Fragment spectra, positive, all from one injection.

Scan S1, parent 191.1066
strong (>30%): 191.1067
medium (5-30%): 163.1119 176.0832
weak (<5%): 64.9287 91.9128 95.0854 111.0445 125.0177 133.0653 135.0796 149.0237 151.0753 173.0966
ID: Composition C12H15O2+; not identified further. Retention time: 7.4 min.
Peaks: 95.0854 C7H11+ (loss of C5H4O2) | 111.0445 C6H7O2+ (loss of C6H8) | 133.0653 C9H9O+ (loss of C3H6O) | 151.0753 C9H11O2+ (loss of C3H4) | 163.1119 C11H15O+ (loss of CO) | 173.0966 C12H13O+ (loss of H2O) | 176.0832 C11H12O2+• | 191.1067 precursor

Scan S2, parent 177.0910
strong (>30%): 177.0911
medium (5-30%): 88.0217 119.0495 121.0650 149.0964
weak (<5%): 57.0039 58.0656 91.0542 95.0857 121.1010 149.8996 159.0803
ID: Composition C11H13O2+; not identified further. Retention time: 7.1 min.
Peaks: 91.0542 C7H7+ (loss of C4H6O2) | 95.0857 C7H11+ (loss of C4H2O2) | 119.0495 C8H7O+ (loss of C3H6O) | 121.0650 C8H9O+ (loss of C3H4O) | 121.1010 C9H13+ (loss of C2O2) | 149.0964 C10H13O+ (loss of CO) | 159.0803 C11H11O+ (loss of H2O) | 177.0911 precursor

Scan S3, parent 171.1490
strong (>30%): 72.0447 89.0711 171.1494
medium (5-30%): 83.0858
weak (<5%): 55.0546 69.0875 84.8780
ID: C9H19N2O+; most likely C9H18N2O as [M+H]+. No structure assigned. Retention time: 10.6 min.
Possible structures for C9H18N2O [M+H]+ (probability): 3-Cyclohexyl-1,1-dimethylurea, CN(C)C(=O)NC1CCCCC1 (28%) | not listed (72%)
Peaks: 72.0447 C3H6NO+ (loss of C6H13N) | 83.0858 C6H11+ (loss of C3H8N2O) | 89.0711 C3H9N2O+ (loss of C6H10) | 171.1494 precursor

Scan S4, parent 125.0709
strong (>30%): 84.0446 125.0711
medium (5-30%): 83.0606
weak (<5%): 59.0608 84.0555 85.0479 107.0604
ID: Composition C6H9N2O+; not identified further. Likely class: Diazines. Retention time: 11.7 min.
Peaks: 83.0606 C4H7N2+ (loss of C2H2O) | 84.0446 C4H6NO+ (loss of C2H3N) | 107.0604 C6H7N2+ (loss of H2O) | 125.0711 precursor

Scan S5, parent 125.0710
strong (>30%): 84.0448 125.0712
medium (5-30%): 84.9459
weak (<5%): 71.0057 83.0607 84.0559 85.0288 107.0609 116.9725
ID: Composition C6H9N2O+; not identified further. Retention time: 9.6 min.
Peaks: 83.0607 C4H7N2+ (loss of C2H2O) | 84.0448 C4H6NO+ (loss of C2H3N) | 107.0609 C6H7N2+ (loss of H2O) | 125.0712 precursor

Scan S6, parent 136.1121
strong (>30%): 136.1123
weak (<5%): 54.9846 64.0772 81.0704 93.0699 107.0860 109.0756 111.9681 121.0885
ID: Composition C9H14N+; not identified further. Retention time: 7.8 min.
Peaks: 81.0704 C6H9+ (loss of C3H5N) | 93.0699 C7H9+ (loss of C2H5N) | 107.0860 C8H11+ (loss of CH3N) | 121.0885 C8H11N+• | 136.1123 precursor

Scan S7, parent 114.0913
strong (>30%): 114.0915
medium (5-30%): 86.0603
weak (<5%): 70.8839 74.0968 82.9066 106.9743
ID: C6H12NO+; most likely C6H11NO as [M+H]+. No structure assigned. Retention time: 11.4 min.
Possible structures for C6H11NO [M+H]+ (probability): 1-Ethyl-2-pyrrolidinone, CCN1CCCC1=O (37%) | 1-(azetidin-1-yl)propan-2-one, CC(=O)CN1CCC1 (4%) | not listed (59%)
Peaks: 86.0603 C4H8NO+ (loss of C2H4) | 114.0915 precursor

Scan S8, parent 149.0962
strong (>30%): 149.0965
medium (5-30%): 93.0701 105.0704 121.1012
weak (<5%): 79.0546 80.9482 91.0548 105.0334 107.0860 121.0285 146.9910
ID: Composition C10H13O+; not identified further. Retention time: 7.3 min.
Peaks: 79.0546 C6H7+ (loss of C4H6O) | 91.0548 C7H7+ (loss of C3H6O) | 93.0701 C7H9+ (loss of C3H4O) | 105.0334 C7H5O+ (loss of C3H8) | 105.0704 C8H9+ (loss of C2H4O) | 107.0860 C8H11+ (loss of C2H2O) | 121.1012 C9H13+ (loss of CO) | 149.0965 precursor

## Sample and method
Source: Rattus norvegicus
MS platform: Q Exactive
Preparation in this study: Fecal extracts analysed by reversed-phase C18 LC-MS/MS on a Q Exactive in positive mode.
Sample metadata: treatment: prebiotic diet; material: feces; setting: normal light-dark cycle
Title: ONR Primary - Rat - fecal
Repository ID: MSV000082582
